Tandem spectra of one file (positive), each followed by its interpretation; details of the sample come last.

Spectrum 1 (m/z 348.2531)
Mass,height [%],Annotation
74.0971,27,C4H12N+
145.1007,10,
159.1165,9,
171.1164,10,
176.1434,100,C12H18N+
177.1461,10,
197.1318,8,
199.1476,11,C15H19+
215.1432,9,C15H19O+
253.1935,9,
271.2048,14,
290.1353,13,
290.1708,8,
348.2542,10,C21H34NO3+ precursor
Result: Composition C21H34NO3+; not identified further. Confidence 1.00. Retention time: 118 s.

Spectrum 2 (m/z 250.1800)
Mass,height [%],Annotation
60.0450,36,C2H6NO+
93.0701,17,C7H9+
95.0861,19,C7H11+
105.0701,18,C8H9+
107.0860,23,C8H11+
122.9843,16,
133.1012,100,
135.1167,25,
175.1480,36,C13H19+ (loss of C2H5NO2)
191.1800,21,C14H23+ (loss of CHNO2)
192.1382,21,C12H18NO+ (loss of C3H6O)
194.1539,21,C12H20NO+ (loss of C3H4O)
208.1698,20,C13H22NO+ (loss of C2H2O)
250.1795,67,C15H24NO2+ precursor
Result: Composition C15H24NO2+; not identified further. Confidence 0.98. Retention time: 123 s.

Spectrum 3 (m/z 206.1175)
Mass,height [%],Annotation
93.0701,4,C7H9+
107.0856,4,C8H11+ (loss of C4H5NO2)
116.0530,3,
121.1013,5,
137.0596,12,C8H9O2+ (loss of C4H7N)
149.0964,8,C10H13O+ (loss of C2H3NO)
161.0964,5,C11H13O+ (loss of CH3NO)
165.0909,15,C10H13O2+ (loss of C2H3N)
166.1223,3,
174.9851,5,
184.9689,14,
189.0908,60,C12H13O2+ (loss of NH3)
190.0953,6,
206.1175,100,C12H16NO2+ precursor
Result: Composition C12H16NO2+; not identified further. Confidence 0.96. Retention time: 102 s.

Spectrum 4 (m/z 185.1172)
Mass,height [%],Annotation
60.0450,71,
67.0548,10,C5H7+
69.0706,10,C5H9+
81.0704,10,C6H9+
107.0858,44,C8H11+ (loss of C2H6O3)
109.0651,15,C7H9O+ (loss of C3H8O2)
109.1015,100,C8H13+ (loss of C2H4O3)
110.1046,7,
121.1013,15,
125.0961,13,C8H13O+ (loss of C2H4O2)
127.1117,10,C8H15O+ (loss of C2H2O2)
149.0960,21,C10H13O+ (loss of 2 H2O)
167.1065,21,C10H15O2+ (loss of H2O)
185.1148,7,
Result: Composition C10H17O3+; not identified further. Confidence 0.99. Retention time: 151 s.

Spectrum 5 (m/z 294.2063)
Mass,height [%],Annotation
60.0451,100,C2H6NO+
95.0858,18,C7H11+
105.0703,16,C8H9+
107.0859,15,C8H11+
109.1011,16,C8H13+
119.0857,15,C9H11+
121.1014,45,
133.1013,15,
145.1011,21,
157.1011,20,
159.1169,22,
177.1637,48,C13H21+
217.1587,26,C15H21O+ (loss of C2H7NO2)
294.2059,72,C17H28NO3+ precursor
Result: Composition C17H28NO3+; not identified further. Confidence 0.98. Retention time: 138 s.

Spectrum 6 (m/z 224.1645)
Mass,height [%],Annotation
60.0451,38,
81.0703,17,C6H9+
95.0857,19,C7H11+
105.0702,16,C8H9+
107.0859,27,C8H11+
121.1015,35,
147.1170,16,
149.0957,20,C10H13O+ (loss of C3H9NO)
155.9747,19,
165.0909,40,C10H13O2+ (loss of C3H9N)
166.1224,19,C10H16NO+ (loss of C3H6O)
177.9558,15,
200.9716,15,
224.1646,100,C13H22NO2+ precursor
Result: Composition C13H22NO2+; not identified further. Confidence 0.98. Retention time: 101 s.

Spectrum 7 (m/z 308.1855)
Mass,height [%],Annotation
60.0451,100,C2H6NO+
70.0658,20,C4H8N+
93.0703,47,C7H9+
95.0860,12,C7H11+
108.0811,35,C7H10N+
109.1016,12,C8H13+
119.0858,12,C9H11+
126.0917,14,C7H12NO+
133.1014,14,
135.1166,28,
153.1273,23,C10H17O+
250.1793,14,
254.1748,28,C14H24NO3+ (loss of C3H2O)
308.1844,22,C17H26NO4+ precursor
Result: Composition C17H26NO4+; not identified further. Confidence 1.00. Retention time: 112 s.

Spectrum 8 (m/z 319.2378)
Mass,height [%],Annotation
60.0450,5,C2H6NO+
69.0341,10,C4H5O+
70.0657,6,C4H8N+
100.0761,9,C5H10NO+
125.0961,8,C8H13O+
136.1120,5,C9H14N+
145.1011,6,
180.1748,6,C12H22N+
244.2056,4,C17H26N+ (loss of C2H5NO2)
260.2006,100,C17H26NO+ (loss of C2H5NO)
261.2040,21,
262.2162,26,C17H28NO+ (loss of C2H3NO)
263.2194,4,
319.2386,25,C19H31N2O2+ precursor
Result: Best ion formula, uncertain: C19H31N2O2+. Another ion of the same compound would help confirm this. Confidence 0.79. Retention time: 144 s.

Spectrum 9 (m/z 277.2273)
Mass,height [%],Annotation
70.0658,12,C4H8N+
107.0859,7,C8H11+
112.1124,5,C7H14N+
121.1013,16,
136.1121,7,C9H14N+
159.1169,9,
163.1480,7,C12H19+
176.1433,14,C12H18N+
178.1594,5,C12H20N+ (loss of C5H9NO)
201.1634,6,C15H21+ (loss of C2H8N2O)
218.1903,100,C15H24N+ (loss of C2H5NO)
219.1939,16,
220.2061,18,C15H26N+ (loss of C2H3NO)
277.2273,53,C17H29N2O+ precursor
Result: Best ion formula, uncertain: C17H29N2O+. Confidence 0.62. Retention time: 122 s.

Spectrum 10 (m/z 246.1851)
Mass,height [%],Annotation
69.0704,8,C5H9+
81.0704,7,C6H9+
95.0860,7,C7H11+
119.0860,7,C9H11+
120.0808,11,C8H10N+
122.0963,7,C8H12N+
123.0809,10,C8H11O+
131.0851,6,
134.0965,7,C9H12N+
135.1039,9,C9H13N+•
136.1121,11,C9H14N+
145.1012,6,
147.1166,7,
246.1848,100,C16H24NO+ precursor
Result: Best ion formula, uncertain: C16H24NO+. Confidence 0.87. Retention time: 124 s.

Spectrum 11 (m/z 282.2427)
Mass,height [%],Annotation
60.0450,14,C2H6NO+
70.0658,35,C4H8N+
74.0970,14,C4H12N+
81.0704,16,C6H9+
89.0603,15,
95.0858,13,C7H11+
107.0857,12,C8H11+
108.0815,18,C7H10N+
121.1014,12,
133.1012,16,
165.0907,13,
264.2322,48,C17H30NO+ (loss of H2O)
268.9779,15,
282.2431,100,C17H32NO2+ precursor
Result: Composition C17H32NO2+; not identified further. Confidence 1.00. Retention time: 103 s.

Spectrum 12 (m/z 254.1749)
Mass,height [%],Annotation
60.0451,100,C2H6NO+
74.0971,25,C4H12N+
81.0704,18,C6H9+
93.0703,56,C7H9+
95.0858,20,C7H11+
107.0856,18,C8H11+
109.1012,15,C8H13+
121.1014,22,
135.1171,29,
153.1273,32,C10H17O+
173.1323,28,
196.1693,29,C12H22NO+ (loss of C2H2O2)
233.0111,19,
254.1743,45,C14H24NO3+ precursor
Result: Composition C14H24NO3+; not identified further. Another ion of the same compound would help confirm this. Confidence 0.94. Retention time: 102 s.

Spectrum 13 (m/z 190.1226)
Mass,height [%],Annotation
58.0658,9,C3H8N+
60.0451,13,C2H6NO+
105.0702,26,C8H9+ (loss of C4H7NO)
116.9664,12,
121.0649,24,C8H9O+ (loss of C4H7N)
133.1012,59,
139.9821,20,
148.1120,11,C10H14N+ (loss of C2H2O)
149.0961,41,C10H13O+ (loss of C2H3N)
150.0892,8,
150.1275,19,
167.9771,31,
173.0960,27,C12H13O+ (loss of NH3)
190.1226,100,C12H16NO+ precursor
Result: Composition C12H16NO+; not identified further. Confidence 0.95. Retention time: 154 s.

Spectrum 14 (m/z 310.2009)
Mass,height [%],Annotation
58.0658,20,C3H8N+
60.0451,86,C2H6NO+
74.0970,100,C4H12N+
93.0703,36,C7H9+
107.0859,21,C8H11+
133.1016,25,
135.1167,25,
157.1009,26,
173.1326,17,
175.1125,23,C12H15O+
175.1480,17,C13H19+
199.1475,21,C15H19+
215.1432,18,C15H19O+ (loss of C2H9NO3)
310.2013,53,C17H28NO4+ precursor
Result: Composition C17H28NO4+; not identified further. Confidence 0.99. Retention time: 122 s.

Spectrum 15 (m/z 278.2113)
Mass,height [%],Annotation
60.0450,19,
70.0658,16,
81.0704,12,C6H9+
95.0860,14,C7H11+
105.0701,13,C8H9+
107.0858,13,C8H11+
119.0860,14,C9H11+
133.1010,13,
145.1012,23,
159.1168,17,
161.0961,17,C11H13O+
201.1637,20,C15H21+ (loss of C2H7NO2)
203.1791,13,C15H23+ (loss of C2H5NO2)
278.2107,100,C17H28NO2+ precursor
Result: Composition C17H28NO2+; not identified further. Confidence 0.99. Retention time: 138 s.

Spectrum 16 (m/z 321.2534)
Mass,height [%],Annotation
70.0657,17,C4H8N+
100.0761,14,C5H10NO+
122.0965,15,C8H12N+
136.1119,16,C9H14N+
244.2058,43,C17H26N+ (loss of C2H7NO2)
246.2214,97,C17H28N+ (loss of C2H5NO2)
247.2246,16,
262.2162,100,C17H28NO+ (loss of C2H5NO)
263.2196,23,
264.2319,97,C17H30NO+ (loss of C2H3NO)
265.2349,17,
303.2428,21,C19H31N2O+ (loss of H2O)
305.2584,38,
321.2534,39,C19H33N2O2+ precursor
Result: Best ion formula, uncertain: C19H33N2O2+. Confidence 0.65. Retention time: 120 s.

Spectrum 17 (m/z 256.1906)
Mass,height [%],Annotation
57.0706,9,C4H9+
60.0451,24,C2H6NO+
74.0970,100,C4H12N+
109.1014,34,C8H13+
127.1118,13,C8H15O+
186.1488,14,C10H20NO2+ (loss of C4H6O)
Result: Composition C14H26NO3+; not identified further. Confidence 0.99. Retention time: 139 s.

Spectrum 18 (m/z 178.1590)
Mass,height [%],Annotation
70.0657,1,C4H8N+
81.0704,1,C6H9+ (loss of C6H11N)
93.0704,1,C7H9+ (loss of C5H11N)
105.0702,3,C8H9+ (loss of C4H11N)
108.0811,6,C7H10N+ (loss of C5H10)
119.0857,5,C9H11+ (loss of C3H9N)
121.1013,4,
133.1012,1,
136.1123,1,C9H14N+ (loss of C3H6)
150.1277,3,C10H16N+ (loss of C2H4)
161.1324,13,
162.1360,2,
178.1590,100,C12H20N+ precursor
Result: Composition C12H20N+; not identified further. Confidence 0.99. Retention time: 107 s.

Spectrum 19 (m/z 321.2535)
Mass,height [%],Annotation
60.0450,25,C2H6NO+
70.0657,20,C4H8N+
74.0970,16,C4H12N+
100.0760,100,C5H10NO+
142.0862,27,C7H12NO2+
180.1745,68,C12H22N+
244.2058,16,C17H26N+ (loss of C2H7NO2)
246.2211,17,C17H28N+ (loss of C2H5NO2)
262.2161,55,C17H28NO+ (loss of C2H5NO)
263.2189,12,
264.2318,52,C17H30NO+ (loss of C2H3NO)
303.2427,16,C19H31N2O+ (loss of H2O)
305.2582,24,
321.2542,25,C19H33N2O2+ precursor
Result: Best ion formula, uncertain: C19H33N2O2+. Confidence 0.77. Retention time: 141 s.

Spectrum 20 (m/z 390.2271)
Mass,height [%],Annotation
60.0451,54,C2H6NO+
74.0970,66,C4H12N+
107.0858,33,C8H11+
109.1014,49,C8H13+
147.0803,96,C10H11O+
251.1792,56,C19H23+
267.1737,74,C19H23O+
269.1894,94,C19H25O+
285.1846,36,C19H25O2+
287.2005,36,C19H27O2+
313.1778,42,
315.1950,95,C20H27O3+ (loss of C2H5NO2)
330.1681,33,
390.2273,100,C22H32NO5+ precursor
Result: Composition C22H32NO5+; not identified further. Confidence 0.94. Retention time: 146 s.

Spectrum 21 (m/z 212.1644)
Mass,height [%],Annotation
60.0451,33,C2H6NO+
72.0813,10,C4H10N+
79.0548,9,C6H7+
81.0704,26,C6H9+
93.0703,43,C7H9+
94.0654,8,C6H8N+
95.0861,18,C7H11+
107.0859,34,C8H11+
135.1169,100,
136.1205,13,
137.1327,11,C10H17+ (loss of C2H5NO2)
141.0005,6,
152.1433,27,C10H18N+ (loss of C2H4O2)
212.1645,64,C12H22NO2+ precursor
Result: Composition C12H22NO2+; not identified further. Confidence 1.00. Retention time: 132 s.

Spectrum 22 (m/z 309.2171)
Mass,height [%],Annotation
58.0658,24,C3H8N+
60.0451,100,C2H6NO+
74.0970,33,C4H12N+
93.0703,42,C7H9+
133.1012,38,
135.1169,26,
150.1278,20,C10H16N+
153.1273,22,C10H17O+
173.1320,24,
191.1435,25,C13H19O+
208.1695,48,C13H22NO+
250.1798,17,C15H24NO2+ (loss of C2H5NO)
254.1758,30,C14H24NO3+ (loss of C3H5N)
309.2189,14,C17H29N2O3+ precursor
Result: Composition C17H29N2O3+; not identified further. Another ion of the same compound would help confirm this. Confidence 0.96. Retention time: 103 s.

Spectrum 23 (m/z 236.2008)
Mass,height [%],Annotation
60.0450,19,C2H6NO+
70.0657,8,C4H8N+
100.0760,69,C5H10NO+
110.0967,11,C7H12N+
119.0856,8,C9H11+
121.1012,31,
136.1119,13,C9H14N+
142.0863,26,
159.1167,18,
161.1325,18,
178.1589,100,C12H20N+ (loss of C3H6O)
179.1429,10,C12H19O+ (loss of C3H7N)
179.1623,11,
236.2008,91,C15H26NO+ precursor
Result: Composition C15H26NO+; not identified further. Confidence 0.99. Retention time: 141 s.

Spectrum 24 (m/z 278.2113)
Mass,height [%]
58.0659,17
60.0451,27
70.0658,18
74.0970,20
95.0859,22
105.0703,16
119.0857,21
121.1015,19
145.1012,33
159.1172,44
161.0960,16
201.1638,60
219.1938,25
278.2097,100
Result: No annotation. Retention time: 126 s.

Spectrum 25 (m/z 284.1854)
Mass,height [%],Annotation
57.0705,12,C4H9+
58.0658,7,
60.0450,12,
74.0970,100,
81.0703,8,C6H9+
85.0652,8,C5H9O+
93.0704,9,C7H9+
95.0495,65,C6H7O+
95.0857,9,C7H11+
107.0858,7,C8H11+
133.1013,10,
149.0961,28,C10H13O+
153.0904,9,C9H13O2+
227.1427,7,
Result: Composition C15H26NO4+; not identified further. Confidence 1.00. Retention time: 146 s.

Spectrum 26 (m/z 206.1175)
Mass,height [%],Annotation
60.0450,12,C2H6NO+
81.0703,10,C6H9+
93.0702,13,C7H9+
105.0702,10,C8H9+
107.0856,13,C8H11+ (loss of C4H5NO2)
137.0601,18,C8H9O2+ (loss of C4H7N)
149.0961,22,C10H13O+ (loss of C2H3NO)
149.1327,11,
165.0910,39,C10H13O2+ (loss of C2H3N)
174.9849,10,
184.9691,39,
189.0906,53,C12H13O2+ (loss of NH3)
190.0942,9,
206.1176,100,C12H16NO2+ precursor
Result: Composition C12H16NO2+; not identified further. Confidence 0.96. Retention time: 126 s.

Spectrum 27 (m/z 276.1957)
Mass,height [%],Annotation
60.0451,19,C2H6NO+
70.0657,30,C4H8N+
112.1124,17,C7H14N+
121.1015,24,
143.0855,29,C11H11+
157.1013,42,
159.1171,18,
171.1169,17,
199.1482,48,C15H19+ (loss of C2H7NO2)
216.1745,26,C15H22N+ (loss of C2H4O2)
218.1903,100,C15H24N+ (loss of C2H2O2)
220.2058,29,C15H26N+ (loss of C2O2)
258.1848,20,C17H24NO+ (loss of H2O)
276.1960,25,C17H26NO2+ precursor
Result: Composition C17H26NO2+; not identified further. Confidence 0.98. Retention time: 106 s.

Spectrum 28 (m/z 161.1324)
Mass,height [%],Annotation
80.9456,21,
91.0547,5,C7H7+ (loss of C5H10)
98.9560,7,
105.0702,37,C8H9+ (loss of C4H8)
116.9664,18,
117.0701,6,C9H9+ (loss of C3H8)
119.0857,91,C9H11+ (loss of C3H6)
120.0890,9,
133.1012,35,
137.9869,4,
138.9859,5,
139.9821,57,
140.9822,4,
161.1324,100,
Result: Composition C12H17+; not identified further. Confidence 0.93. Retention time: 121 s.

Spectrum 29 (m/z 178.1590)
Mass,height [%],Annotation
81.0706,4,C6H9+ (loss of C6H11N)
88.0218,3,
93.0703,6,C7H9+ (loss of C5H11N)
105.0702,9,C8H9+ (loss of C4H11N)
107.0856,4,C8H11+ (loss of C4H9N)
108.0811,42,C7H10N+ (loss of C5H10)
119.0857,16,C9H11+ (loss of C3H9N)
121.1012,13,
133.1012,7,
138.1275,5,C9H16N+ (loss of C3H4)
161.1324,51,
162.1360,7,
174.9849,5,
178.1590,100,C12H20N+ precursor
Result: Composition C12H20N+; not identified further. Confidence 0.99. Retention time: 154 s.

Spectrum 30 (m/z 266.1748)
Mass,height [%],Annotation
58.0658,38,
60.0451,24,
74.0970,42,
81.0702,23,C6H9+
100.0760,20,
131.0857,23,
133.1011,54,
147.1165,20,
149.0957,26,C10H13O+
173.1325,100,
191.1434,19,C13H19O+ (loss of C2H5NO2)
192.1745,17,C13H22N+ (loss of C2H2O3)
208.1683,27,
266.1739,29,C15H24NO3+ precursor
Result: Composition C15H24NO3+; not identified further. Confidence 1.00. Retention time: 124 s.

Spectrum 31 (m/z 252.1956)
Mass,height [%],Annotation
60.0451,24,C2H6NO+
70.0657,32,C4H8N+
81.0705,13,C6H9+
95.0858,14,C7H11+
112.0758,15,C6H10NO+
119.0857,23,C9H11+
133.1012,61,
134.1043,13,
135.1169,55,
175.1481,100,C13H19+ (loss of C2H7NO2)
176.1518,14,
193.1587,24,C13H21O+ (loss of C2H5NO)
208.1696,14,C13H22NO+ (loss of C2H4O)
252.1949,31,C15H26NO2+ precursor
Result: Composition C15H26NO2+; not identified further. Confidence 0.97. Retention time: 113 s.

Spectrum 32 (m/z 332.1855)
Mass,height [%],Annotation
60.0450,23,C2H6NO+
74.0970,25,C4H12N+
143.0856,47,C11H11+
157.1012,68,
171.1166,15,
199.1480,100,C15H19+
216.1746,92,C15H22N+
217.1588,26,C15H21O+
227.1431,60,C16H19O+
228.1463,12,
258.1852,84,C17H24NO+ (loss of C2H2O3)
276.1959,12,C17H26NO2+ (loss of C2O2)
317.2220,14,
332.1835,12,C19H26NO4+ precursor
Result: Composition C19H26NO4+; not identified further. Confidence 0.98. Retention time: 105 s.

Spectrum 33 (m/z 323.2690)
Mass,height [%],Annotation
69.0705,4,C5H9+
70.0658,4,C4H8N+
122.0965,4,C8H12N+
133.1012,5,
136.1121,8,C9H14N+
189.1638,4,
195.1492,5,C11H19N2O+
246.2214,100,C17H28N+ (loss of C2H7NO2)
247.2248,20,
264.2319,92,C17H30NO+ (loss of C2H5NO)
265.2353,20,
305.2584,32,C19H33N2O+ (loss of H2O)
306.2618,7,
323.2690,44,C19H35N2O2+ precursor
Result: Composition C19H35N2O2+; not identified further. Confidence 0.94. Retention time: 125 s.

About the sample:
Source given for the study: environmental samples
Mass spectrometer: Q Exactive HF
Preparation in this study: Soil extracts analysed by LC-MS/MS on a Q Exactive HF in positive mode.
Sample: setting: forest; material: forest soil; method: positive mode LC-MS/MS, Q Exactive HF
Dataset: Tuebingen Forest Soil Meta-Metabolome
Tags: Soil, Meta-Metabolome
Repository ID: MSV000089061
